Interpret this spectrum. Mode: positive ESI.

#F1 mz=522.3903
99.124:6 104.107:37[C5H14NO+] 107.087:12 109.067:6 111.079:10 115.051:6 121.101:8[C9H13+] 124.998:28 131.101:6 149.097:7 152.898:6 163.113:9[C11H15O+] 166.067:11 184.073:100[C5H15NO4P+] 185.076:11 197.017:6 213.173:7 228.998:6 245.130:6[C12H22O3P+] 291.201:7 349.246:7 354.184:7 477.555:8 504.353:10 505.357:11 519.324:9 519.380:7 520.444:7
Composition C27H57NO6P+; not identified further. Elutes at 345 s.
Chance of each structure: CCCCCCCCCCCCCCCCCCC(COP(=O)([O-])OCC[N+](C)(C)C)OC(C)=O as [M+H]+ (0.20); PC(O-18:1(9Z)/O-1:0), CCCCCCCCC=CCCCCCCCCOCC(COP(=O)([O-])OCC[N+](C)(C)C)OC as [M+H]+ (0.07); CCCCCCCCCCCCCCCCCC1COC(COP(=O)(O)OCC[N+](C)(C)C)CO1 as [M]+ (0.04); other (0.69)

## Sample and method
Source given for the study: LapTop
Mass spectrometer: maXis
Study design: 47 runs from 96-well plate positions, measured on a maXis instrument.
Data set: LapTop v2
